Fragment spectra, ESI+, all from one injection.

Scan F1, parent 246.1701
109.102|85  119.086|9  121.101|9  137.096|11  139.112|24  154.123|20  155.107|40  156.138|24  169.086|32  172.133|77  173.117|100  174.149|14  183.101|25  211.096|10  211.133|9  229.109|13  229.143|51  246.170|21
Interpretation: The ion is C12H24NO4+. Estimated probability 1.00. It comes off at 4.3 min.
Annotated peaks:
109.102 C8H13+ (C4H11NO4 lost)
119.086 C9H11+ (C3H13NO4 lost)
121.101 C9H13+ (C3H11NO4 lost)
137.096 C9H13O+ (C3H11NO3 lost)
139.112 C9H15O+ (C3H9NO3 lost)
154.123 C9H16NO+ (C3H8O3 lost)
155.107 C9H15O2+ (C3H9NO2 lost)
156.138 C9H18NO+ (C3H6O3 lost)
169.086 C9H13O3+ (C3H11NO lost)
172.133 C9H18NO2+ (C3H6O2 lost)
173.117 C9H17O3+ (C3H7NO lost)
174.149 C9H20NO2+ (C3H4O2 lost)
183.101 C10H15O3+ (C2H9NO lost)
211.133 C12H19O3+ (H2O + NH3 lost)
229.143 C12H21O4+ (NH3 lost)
246.170 C12H24NO4+ (precursor)

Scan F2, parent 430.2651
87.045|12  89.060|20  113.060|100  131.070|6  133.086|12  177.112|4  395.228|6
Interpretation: C18H40NO10+; most likely C18H36O10 as [M+NH4]+. No structure assigned. Estimated probability 0.94. It comes off at 4.4 min.
Annotated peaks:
87.045 C4H7O2+
89.060 C4H9O2+
113.060 C6H9O2+
131.070 C6H11O3+
133.086 C6H13O3+
177.112 C8H17O4+
395.228 C18H35O9+ (H2O + NH3 lost)

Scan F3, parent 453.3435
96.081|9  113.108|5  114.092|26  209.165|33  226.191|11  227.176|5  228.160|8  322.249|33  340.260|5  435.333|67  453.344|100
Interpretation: The ion is C24H45N4O4+. Likely class: Lactams. Estimated probability 0.99. It comes off at 4.4 min.
Annotated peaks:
96.081 C6H10N+
113.108 C6H13N2+
114.092 C6H12NO+
209.165 C12H21N2O+
226.191 C12H24N3O+
227.176 C12H23N2O2+
228.160 C12H22NO3+
322.249 C18H32N3O2+ (C6H13NO2 lost)
340.260 C18H34N3O3+ (C6H11NO lost)
435.333 C24H43N4O3+ (H2O lost)
453.344 C24H45N4O4+ (precursor)

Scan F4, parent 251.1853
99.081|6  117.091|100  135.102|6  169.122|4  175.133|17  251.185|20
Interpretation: C12H27O5+; most likely C12H26O5 as [M+H]+. No structure assigned. Likely class: Organooxygen compounds. Estimated probability 0.98. It comes off at 4.5 min.
Ranked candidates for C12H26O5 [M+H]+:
16% Tetrapropylene glycol, CC(O)COC(C)COC(C)COC(C)CO
7% 3-[3-[3-(3-hydroxypropoxy)propoxy]propoxy]propan-1-ol, OCCCOCCCOCCCOCCCO
6% CC(O)COC(C)COCC(C)OCC(C)O
4% CC(O)COCC(C)OC(C)COCC(C)O
67% something else
Annotated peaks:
99.081 C6H11O+ (C6H16O4 lost)
117.091 C6H13O2+ (C6H14O3 lost)
135.102 C6H15O3+ (C6H12O2 lost)
169.122 C10H17O2+ (C2H10O3 lost)
175.133 C9H19O3+ (C3H8O2 lost)
251.185 C12H27O5+ (precursor)

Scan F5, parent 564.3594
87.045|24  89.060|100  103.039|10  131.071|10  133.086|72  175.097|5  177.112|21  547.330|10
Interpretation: Formula C24H50O13, ion [M+NH4]+. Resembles dodecaethylene glycol (OCCOCCOCCOCCOCCOCCOCCOCCOCCOCCOCCOCCO) but not peak for peak; possibly an isomer. (Organic oxygen compounds / Organooxygen compounds). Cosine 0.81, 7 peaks. It comes off at 4.5 min.
Annotated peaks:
87.045 C4H7O2+
89.060 C4H9O2+
131.071 C6H11O3+
133.086 C6H13O3+
175.097 C8H15O4+
177.112 C8H17O4+

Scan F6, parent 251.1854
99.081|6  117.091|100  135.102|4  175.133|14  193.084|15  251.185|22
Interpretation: The ion is C12H27O5+. Likely class: Organooxygen compounds. Estimated probability 1.00. It comes off at 4.6 min.
Annotated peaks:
99.081 C6H11O+ (C6H16O4 lost)
117.091 C6H13O2+ (C6H14O3 lost)
135.102 C6H15O3+ (C6H12O2 lost)
175.133 C9H19O3+ (C3H8O2 lost)
251.185 C12H27O5+ (precursor)

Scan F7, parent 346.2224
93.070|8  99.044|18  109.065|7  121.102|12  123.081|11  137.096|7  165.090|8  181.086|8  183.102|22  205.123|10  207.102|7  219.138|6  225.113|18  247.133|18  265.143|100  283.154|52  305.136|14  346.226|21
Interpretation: C17H32NO6+; most likely C17H28O6 as [M+NH4]+. No structure assigned. Estimated probability 0.94. It comes off at 4.6 min.
Annotated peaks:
93.070 C7H9+
99.044 C5H7O2+
109.065 C7H9O+
121.102 C9H13+
123.081 C8H11O+
137.096 C9H13O+
165.090 C10H13O2+ (C7H19NO4 lost)
181.086 C10H13O3+ (C7H19NO3 lost)
183.102 C10H15O3+ (C7H17NO3 lost)
219.138 C14H19O2+ (C3H13NO4 lost)
247.133 C15H19O3+ (C2H13NO3 lost)
265.143 C15H21O4+ (C2H11NO2 lost)
283.154 C15H23O5+ (C2H9NO lost)
346.226 C17H32NO6+ (precursor)

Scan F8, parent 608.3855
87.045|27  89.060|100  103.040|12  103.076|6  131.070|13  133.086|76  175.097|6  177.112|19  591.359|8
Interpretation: C26H54O14, [M+NH4]+: HO-PEG13-OH or an isomer (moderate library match). OCCOCCOCCOCCOCCOCCOCCOCCOCCOCCOCCOCCOCCO. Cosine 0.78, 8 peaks. It comes off at 4.7 min.
Annotated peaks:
87.045 C4H7O2+
89.060 C4H9O2+
133.086 C6H13O3+
177.112 C8H17O4+

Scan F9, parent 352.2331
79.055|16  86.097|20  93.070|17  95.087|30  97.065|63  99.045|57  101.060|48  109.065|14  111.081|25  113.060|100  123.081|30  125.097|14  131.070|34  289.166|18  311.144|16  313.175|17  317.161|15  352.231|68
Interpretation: The ion is C16H34NO7+. Estimated probability 0.98. It comes off at 4.7 min.
Annotated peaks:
79.055 C6H7+
93.070 C7H9+
95.087 C7H11+
97.065 C6H9O+
99.045 C5H7O2+
101.060 C5H9O2+
109.065 C7H9O+
111.081 C7H11O+
113.060 C6H9O2+
123.081 C8H11O+
125.097 C8H13O+
131.070 C6H11O3+
289.166 C14H25O6+ (C2H9NO lost)
352.231 C16H34NO7+ (precursor)

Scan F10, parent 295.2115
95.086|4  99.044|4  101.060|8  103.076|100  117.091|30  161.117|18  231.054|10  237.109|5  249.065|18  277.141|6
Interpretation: C14H31O6+; most likely C14H30O6 as [M+H]+. No structure assigned. Likely class: Organooxygen compounds. Estimated probability 0.94. It comes off at 4.9 min.
Ranked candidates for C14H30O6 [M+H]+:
14% CC(O)COC(C)COC(C)COC(C)COCCO (in silico)
3% CC(O)COCC(C)OCCOC(C)COCC(C)O
83% something else
Annotated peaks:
95.086 C7H11+
99.044 C5H7O2+ (C9H24O4 lost)
101.060 C5H9O2+ (C9H22O4 lost)
103.076 C5H11O2+ (C9H20O4 lost)
117.091 C6H13O2+ (C8H18O4 lost)
161.117 C8H17O3+ (C6H14O3 lost)

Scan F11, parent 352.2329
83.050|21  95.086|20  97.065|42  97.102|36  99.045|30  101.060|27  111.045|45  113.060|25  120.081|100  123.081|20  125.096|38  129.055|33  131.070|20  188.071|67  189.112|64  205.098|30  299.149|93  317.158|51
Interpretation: The ion is C16H34NO7+. Another ion of the same compound would help confirm this. Estimated probability 0.92. It comes off at 4.9 min.
Annotated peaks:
83.050 C5H7O+
95.086 C7H11+
97.065 C6H9O+
97.102 C7H13+
99.045 C5H7O2+
101.060 C5H9O2+
111.045 C6H7O2+
113.060 C6H9O2+
120.081 C8H10N+
123.081 C8H11O+
125.096 C8H13O+
129.055 C6H9O3+
131.070 C6H11O3+
189.112 C9H17O4+ (C7H17NO3 lost)

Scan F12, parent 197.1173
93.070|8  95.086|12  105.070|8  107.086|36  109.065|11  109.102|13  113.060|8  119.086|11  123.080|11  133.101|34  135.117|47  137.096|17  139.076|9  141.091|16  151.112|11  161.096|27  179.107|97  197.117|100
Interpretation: Level 3: C11H16O3 | [M+H]+ | Loliolide or isomer | CC1(C)CC(O)CC2(C)OC(=O)C=C12. (Organoheterocyclic compounds / Benzofurans). It comes off at 5.0 min.
Annotated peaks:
93.070 C7H9+ (C4H8O3 lost)
95.086 C7H11+ (C4H6O3 lost)
105.070 C8H9+ (C3H8O3 lost)
107.086 C8H11+ (C3H6O3 lost)
109.065 C7H9O+ (C4H8O2 lost)
109.102 C8H13+ (C3H4O3 lost)
113.060 C6H9O2+ (C5H8O lost)
119.086 C9H11+ (C2H6O3 lost)
123.080 C8H11O+ (C3H6O2 lost)
133.101 C10H13+ (CH2O2 + H2O lost)
135.117 C10H15+ (CH2O3 lost)
137.096 C9H13O+ (C2H4O2 lost)
151.112 C10H15O+ (CH2O2 lost)
161.096 C11H13O+ (2 H2O lost)
179.107 C11H15O2+ (H2O lost)
197.117 C11H17O3+ (precursor)

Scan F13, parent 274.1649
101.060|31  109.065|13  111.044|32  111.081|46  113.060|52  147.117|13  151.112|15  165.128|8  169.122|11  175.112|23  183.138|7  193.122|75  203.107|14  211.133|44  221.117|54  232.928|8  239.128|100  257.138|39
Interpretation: The ion is C13H24NO5+. Estimated probability 1.00. It comes off at 5.0 min.
Annotated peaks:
101.060 C5H9O2+ (C8H15NO3 lost)
109.065 C7H9O+ (C6H15NO4 lost)
111.044 C6H7O2+ (C7H17NO3 lost)
111.081 C7H11O+ (C6H13NO4 lost)
113.060 C6H9O2+ (C7H15NO3 lost)
147.117 C11H15+ (C2H9NO5 lost)
151.112 C10H15O+ (C3H9NO4 lost)
165.128 C11H17O+ (C2H7NO4 lost)
169.122 C10H17O2+ (C3H7NO3 lost)
175.112 C12H15O+ (CH9NO4 lost)
183.138 C11H19O2+ (C2H5NO3 lost)
193.122 C12H17O2+ (CH7NO3 lost)
203.107 C13H15O2+ (H9NO3 lost)
211.133 C12H19O3+ (CH5NO2 lost)
221.117 C13H17O3+ (2 H2O + NH3 lost)
239.128 C13H19O4+ (H2O + NH3 lost)
257.138 C13H21O5+ (NH3 lost)

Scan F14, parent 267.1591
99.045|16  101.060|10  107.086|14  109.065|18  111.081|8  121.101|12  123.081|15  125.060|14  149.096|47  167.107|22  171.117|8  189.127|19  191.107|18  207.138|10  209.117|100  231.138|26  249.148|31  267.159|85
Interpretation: The ion is C15H23O4+. Estimated probability 1.00. It comes off at 5.1 min.
Annotated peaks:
99.045 C5H7O2+ (C10H16O2 lost)
101.060 C5H9O2+ (C10H14O2 lost)
107.086 C8H11+ (C7H12O4 lost)
109.065 C7H9O+ (C8H14O3 lost)
111.081 C7H11O+ (C8H12O3 lost)
121.101 C9H13+ (C6H10O4 lost)
123.081 C8H11O+ (C7H12O3 lost)
125.060 C7H9O2+ (C8H14O2 lost)
149.096 C10H13O+ (C5H10O3 lost)
167.107 C10H15O2+ (C5H8O2 lost)
171.117 C13H15+ (C2H8O4 lost)
189.127 C13H17O+ (C2H6O3 lost)
191.107 C12H15O2+ (C3H8O2 lost)
207.138 C13H19O2+ (C2H4O2 lost)
209.117 C12H17O3+ (C3H6O lost)
231.138 C15H19O2+ (2 H2O lost)
249.148 C15H21O3+ (H2O lost)
267.159 C15H23O4+ (precursor)

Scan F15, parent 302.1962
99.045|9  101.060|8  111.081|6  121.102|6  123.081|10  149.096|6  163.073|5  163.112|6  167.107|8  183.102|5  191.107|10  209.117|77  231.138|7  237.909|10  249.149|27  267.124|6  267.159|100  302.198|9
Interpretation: The ion is C15H28NO5+. Estimated probability 1.00. It comes off at 5.2 min.
Annotated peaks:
99.045 C5H7O2+
101.060 C5H9O2+
111.081 C7H11O+ (C8H17NO4 lost)
121.102 C9H13+ (C6H15NO5 lost)
123.081 C8H11O+ (C7H17NO4 lost)
149.096 C10H13O+ (C5H15NO4 lost)
163.112 C11H15O+ (C4H13NO4 lost)
167.107 C10H15O2+ (C5H13NO3 lost)
183.102 C10H15O3+ (C5H13NO2 lost)
191.107 C12H15O2+ (C3H13NO3 lost)
209.117 C12H17O3+ (C3H11NO2 lost)
231.138 C15H19O2+ (H9NO3 lost)
249.149 C15H21O3+ (2 H2O + NH3 lost)
267.159 C15H23O4+ (H2O + NH3 lost)
302.198 C15H28NO5+ (precursor)

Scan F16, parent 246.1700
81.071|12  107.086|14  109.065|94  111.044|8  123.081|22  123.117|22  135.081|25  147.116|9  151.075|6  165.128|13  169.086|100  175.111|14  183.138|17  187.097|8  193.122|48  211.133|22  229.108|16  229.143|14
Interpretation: The ion is C12H24NO4+. Estimated probability 1.00. It comes off at 5.2 min.
Annotated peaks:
81.071 C6H9+ (C6H15NO4 lost)
107.086 C8H11+ (C4H13NO4 lost)
109.065 C7H9O+ (C5H15NO3 lost)
111.044 C6H7O2+ (C6H17NO2 lost)
123.081 C8H11O+ (C4H13NO3 lost)
123.117 C9H15+ (C3H9NO4 lost)
135.081 C9H11O+ (C3H13NO3 lost)
147.116 C11H15+ (CH9NO4 lost)
151.075 C9H11O2+ (C3H13NO2 lost)
165.128 C11H17O+ (CH7NO3 lost)
169.086 C9H13O3+ (C3H11NO lost)
175.111 C12H15O+ (H9NO3 lost)
183.138 C11H19O2+ (CH5NO2 lost)
187.097 C9H15O4+ (C3H9N lost)
193.122 C12H17O2+ (2 H2O + NH3 lost)
211.133 C12H19O3+ (H2O + NH3 lost)
229.143 C12H21O4+ (NH3 lost)

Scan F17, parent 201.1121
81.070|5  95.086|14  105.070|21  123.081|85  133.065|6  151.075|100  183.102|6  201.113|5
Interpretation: The ion is C10H17O4+. Estimated probability 1.00. It comes off at 5.2 min.
Annotated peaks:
81.070 C6H9+ (C4H8O4 lost)
95.086 C7H11+ (C3H6O4 lost)
105.070 C8H9+ (C2H8O4 lost)
123.081 C8H11O+ (C2H6O3 lost)
133.065 C9H9O+ (CH8O3 lost)
151.075 C9H11O2+ (CH6O2 lost)
183.102 C10H15O3+ (H2O lost)
201.113 C10H17O4+ (precursor)

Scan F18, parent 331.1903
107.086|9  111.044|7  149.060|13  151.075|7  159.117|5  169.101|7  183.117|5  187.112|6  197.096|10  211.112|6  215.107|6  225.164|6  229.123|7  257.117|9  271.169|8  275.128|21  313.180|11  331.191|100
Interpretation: The ion is C20H27O4+. Estimated probability 0.99. It comes off at 5.4 min.
Annotated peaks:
107.086 C8H11+
111.044 C6H7O2+
149.060 C9H9O2+ (C11H18O2 lost)
151.075 C9H11O2+ (C11H16O2 lost)
159.117 C12H15+ (C8H12O4 lost)
169.101 C13H13+ (C7H14O4 lost)
183.117 C14H15+ (C6H12O4 lost)
187.112 C13H15O+ (C7H12O3 lost)
197.096 C14H13O+ (C6H14O3 lost)
211.112 C15H15O+ (C5H12O3 lost)
215.107 C14H15O2+ (C6H12O2 lost)
225.164 C17H21+ (C3H6O4 lost)
229.123 C15H17O2+ (C5H10O2 lost)
257.117 C16H17O3+ (C4H10O lost)
271.169 C18H23O2+ (C2H4O2 lost)
275.128 C16H19O4+ (C4H8 lost)
313.180 C20H25O3+ (H2O lost)
331.191 C20H27O4+ (precursor)

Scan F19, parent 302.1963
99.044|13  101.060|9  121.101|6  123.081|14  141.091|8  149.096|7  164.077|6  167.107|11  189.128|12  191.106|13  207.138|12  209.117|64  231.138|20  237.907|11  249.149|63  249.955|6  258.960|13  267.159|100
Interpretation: The ion is C15H28NO5+. Estimated probability 1.00. It comes off at 5.4 min.
Annotated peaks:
99.044 C5H7O2+
101.060 C5H9O2+
121.101 C9H13+ (C6H15NO5 lost)
123.081 C8H11O+ (C7H17NO4 lost)
141.091 C8H13O2+ (C7H15NO3 lost)
149.096 C10H13O+ (C5H15NO4 lost)
167.107 C10H15O2+ (C5H13NO3 lost)
189.128 C13H17O+ (C2H11NO4 lost)
191.106 C12H15O2+ (C3H13NO3 lost)
207.138 C13H19O2+ (C2H9NO3 lost)
209.117 C12H17O3+ (C3H11NO2 lost)
231.138 C15H19O2+ (H9NO3 lost)
249.149 C15H21O3+ (2 H2O + NH3 lost)
267.159 C15H23O4+ (H2O + NH3 lost)

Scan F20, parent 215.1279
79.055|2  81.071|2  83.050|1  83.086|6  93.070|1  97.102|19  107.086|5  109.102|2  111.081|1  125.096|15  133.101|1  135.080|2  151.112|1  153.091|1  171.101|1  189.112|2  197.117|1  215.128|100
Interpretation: The ion is C11H19O4+. Estimated probability 1.00. It comes off at 5.5 min.
Annotated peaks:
79.055 C6H7+ (C5H12O4 lost)
81.071 C6H9+ (C5H10O4 lost)
83.050 C5H7O+ (C6H12O3 lost)
83.086 C6H11+ (C5H8O4 lost)
93.070 C7H9+ (C4H10O4 lost)
97.102 C7H13+ (C4H6O4 lost)
107.086 C8H11+ (C3H8O4 lost)
109.102 C8H13+ (C3H6O4 lost)
111.081 C7H11O+ (C4H8O3 lost)
125.096 C8H13O+ (C3H6O3 lost)
133.101 C10H13+ (CH6O4 lost)
135.080 C9H11O+ (C2H8O3 lost)
151.112 C10H15O+ (CH2O2 + H2O lost)
153.091 C9H13O2+ (C2H6O2 lost)
171.101 C9H15O3+ (C2H4O lost)
189.112 C9H17O4+ (C2H2 lost)
197.117 C11H17O3+ (H2O lost)
215.128 C11H19O4+ (precursor)

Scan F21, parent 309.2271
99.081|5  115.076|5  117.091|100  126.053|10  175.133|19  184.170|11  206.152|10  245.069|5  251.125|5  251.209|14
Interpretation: C15H33O6+; most likely C15H32O6 as [M+H]+. No structure assigned. Likely class: Organooxygen compounds. Estimated probability 0.98. It comes off at 5.5 min.
Ranked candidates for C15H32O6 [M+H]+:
18% PPG (5), CC(O)COC(C)COC(C)COC(C)COC(C)CO
9% OCCCOCCCOCCCOCCCOCCCO
5% CC(O)COCC(C)OC(C)COCC(C)OC(C)CO
68% something else
Annotated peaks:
99.081 C6H11O+
115.076 C6H11O2+ (C9H22O4 lost)
117.091 C6H13O2+ (C9H20O4 lost)
175.133 C9H19O3+ (C6H14O3 lost)

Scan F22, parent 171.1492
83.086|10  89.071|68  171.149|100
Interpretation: C9H19N2O+; most likely C9H18N2O as [M+H]+. No structure assigned. Estimated probability 0.94. It comes off at 5.5 min.
Ranked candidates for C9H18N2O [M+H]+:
8% 2-amino-N-cyclohexylpropanamide, CC(N)C(=O)NC1CCCCC1
4% 2-(methylamino)-N-(1-methylcyclopentyl)acetamide, CNCC(=O)NC1(C)CCCC1
4% 1-Cyclohexyl-3-ethylurea, CCNC(=O)NC1CCCCC1
84% something else
Annotated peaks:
83.086 C6H11+ (C3H8N2O lost)
89.071 C3H9N2O+ (C6H10 lost)
171.149 C9H19N2O+ (precursor)

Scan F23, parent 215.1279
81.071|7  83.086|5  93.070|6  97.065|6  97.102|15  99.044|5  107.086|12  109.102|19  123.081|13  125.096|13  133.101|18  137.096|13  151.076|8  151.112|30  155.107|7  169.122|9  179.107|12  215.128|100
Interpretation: The ion is C11H19O4+. Estimated probability 1.00. It comes off at 5.6 min.
Annotated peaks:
81.071 C6H9+ (C5H10O4 lost)
83.086 C6H11+ (C5H8O4 lost)
93.070 C7H9+ (C4H10O4 lost)
97.065 C6H9O+ (C5H10O3 lost)
97.102 C7H13+ (C4H6O4 lost)
99.044 C5H7O2+ (C6H12O2 lost)
107.086 C8H11+ (C3H8O4 lost)
109.102 C8H13+ (C3H6O4 lost)
123.081 C8H11O+ (C3H8O3 lost)
125.096 C8H13O+ (C3H6O3 lost)
133.101 C10H13+ (CH6O4 lost)
137.096 C9H13O+ (C2H6O3 lost)
151.076 C9H11O2+ (C2H8O2 lost)
151.112 C10H15O+ (CH2O2 + H2O lost)
155.107 C9H15O2+ (C2H4O2 lost)
169.122 C10H17O2+ (CH2O2 lost)
179.107 C11H15O2+ (2 H2O lost)
215.128 C11H19O4+ (precursor)

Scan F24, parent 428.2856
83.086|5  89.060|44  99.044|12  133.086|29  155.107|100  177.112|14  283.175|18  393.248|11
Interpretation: C19H42NO9+; most likely C19H38O9 as [M+NH4]+. No structure assigned. Estimated probability 0.94. It comes off at 5.6 min.
Annotated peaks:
83.086 C6H11+
89.060 C4H9O2+
99.044 C5H7O2+
133.086 C6H13O3+
155.107 C9H15O2+
177.112 C8H17O4+
283.175 C12H27O7+ (C7H15NO2 lost)
393.248 C19H37O8+ (H2O + NH3 lost)

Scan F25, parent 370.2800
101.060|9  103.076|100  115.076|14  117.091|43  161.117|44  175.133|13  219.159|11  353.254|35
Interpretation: C17H40NO7+; most likely C17H36O7 as [M+NH4]+. No structure assigned. Likely class: Organooxygen compounds. Estimated probability 0.98. It comes off at 5.7 min.
Ranked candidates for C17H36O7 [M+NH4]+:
7% CC(O)COC(C)COC(C)COC(C)COC(C)COCCO (in silico)
3% OCCCOCCCOCCCOCCCOCCOCCCO (in silico)
90% something else
Annotated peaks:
101.060 C5H9O2+
103.076 C5H11O2+
115.076 C6H11O2+
117.091 C6H13O2+
161.117 C8H17O3+
175.133 C9H19O3+ (C8H21NO4 lost)
353.254 C17H37O7+ (NH3 lost)

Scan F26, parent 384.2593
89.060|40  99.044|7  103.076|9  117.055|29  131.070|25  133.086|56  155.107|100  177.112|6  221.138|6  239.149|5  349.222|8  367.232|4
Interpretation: C17H38NO8+; most likely C17H34O8 as [M+NH4]+. No structure assigned. Estimated probability 0.93. It comes off at 5.7 min.
Ranked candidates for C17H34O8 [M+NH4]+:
14% CCCCOC(=O)CCOCCOCCOCCOCCOCCO
86% something else
Annotated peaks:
89.060 C4H9O2+
99.044 C5H7O2+
103.076 C5H11O2+
117.055 C5H9O3+
131.070 C6H11O3+
133.086 C6H13O3+
155.107 C9H15O2+
177.112 C8H17O4+
221.138 C10H21O5+ (C7H17NO3 lost)
239.149 C10H23O6+ (C7H15NO2 lost)
349.222 C17H33O7+ (H2O + NH3 lost)

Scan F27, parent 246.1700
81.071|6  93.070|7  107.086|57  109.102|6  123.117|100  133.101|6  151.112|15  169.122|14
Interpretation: The ion is C12H24NO4+. Likely class: Prenol lipids. Estimated probability 1.00. It comes off at 6.0 min.
Annotated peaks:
81.071 C6H9+ (C6H15NO4 lost)
93.070 C7H9+ (C5H15NO4 lost)
107.086 C8H11+ (C4H13NO4 lost)
109.102 C8H13+ (C4H11NO4 lost)
123.117 C9H15+ (C3H9NO4 lost)
133.101 C10H13+ (C2H11NO4 lost)
151.112 C10H15O+ (C2H9NO3 lost)
169.122 C10H17O2+ (C2H7NO2 lost)

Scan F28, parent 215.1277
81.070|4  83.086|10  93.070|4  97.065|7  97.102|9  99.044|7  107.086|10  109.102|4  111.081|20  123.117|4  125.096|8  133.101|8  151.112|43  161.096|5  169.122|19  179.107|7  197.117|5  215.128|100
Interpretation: The ion is C11H19O4+. Estimated probability 1.00. It comes off at 6.0 min.
Annotated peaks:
81.070 C6H9+ (C5H10O4 lost)
83.086 C6H11+ (C5H8O4 lost)
93.070 C7H9+ (C4H10O4 lost)
97.065 C6H9O+ (C5H10O3 lost)
97.102 C7H13+ (C4H6O4 lost)
99.044 C5H7O2+ (C6H12O2 lost)
107.086 C8H11+ (C3H8O4 lost)
109.102 C8H13+ (C3H6O4 lost)
111.081 C7H11O+ (C4H8O3 lost)
123.117 C9H15+ (C2H4O4 lost)
125.096 C8H13O+ (C3H6O3 lost)
133.101 C10H13+ (CH6O4 lost)
151.112 C10H15O+ (CH2O2 + H2O lost)
161.096 C11H13O+ (3 H2O lost)
169.122 C10H17O2+ (CH2O2 lost)
179.107 C11H15O2+ (2 H2O lost)
197.117 C11H17O3+ (H2O lost)
215.128 C11H19O4+ (precursor)

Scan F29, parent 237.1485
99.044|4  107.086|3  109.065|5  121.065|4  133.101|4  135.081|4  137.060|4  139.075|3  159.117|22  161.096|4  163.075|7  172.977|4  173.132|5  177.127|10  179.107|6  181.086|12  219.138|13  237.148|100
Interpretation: C14H21O3+; most likely C14H20O3 as [M+H]+. No structure assigned. Estimated probability 0.89. It comes off at 6.2 min.
Annotated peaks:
99.044 C5H7O2+ (C9H14O lost)
107.086 C8H11+ (C6H10O3 lost)
109.065 C7H9O+ (C7H12O2 lost)
121.065 C8H9O+ (C6H12O2 lost)
133.101 C10H13+ (C4H8O3 lost)
135.081 C9H11O+ (C5H10O2 lost)
137.060 C8H9O2+ (C6H12O lost)
139.075 C8H11O2+ (C6H10O lost)
159.117 C12H15+ (C2H6O3 lost)
161.096 C11H13O+ (C3H8O2 lost)
163.075 C10H11O2+ (C4H10O lost)
173.132 C13H17+ (CH2O2 + H2O lost)
177.127 C12H17O+ (C2H4O2 lost)
179.107 C11H15O2+ (C3H6O lost)
181.086 C10H13O3+ (C4H8 lost)
219.138 C14H19O2+ (H2O lost)
237.148 C14H21O3+ (precursor)

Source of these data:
Organism: Pseudo-nitzschia delicatissima
Instrument: Q Exactive
Run details: extract: 20% methanol; material: cell extract; method: Q Exactive, positive mode, top5 DDA
Data set: Pseudonitzschia Cell Extracts 191228
Keywords: Pseudo-Nitzschia, Metabolomics, GNPS
Accession: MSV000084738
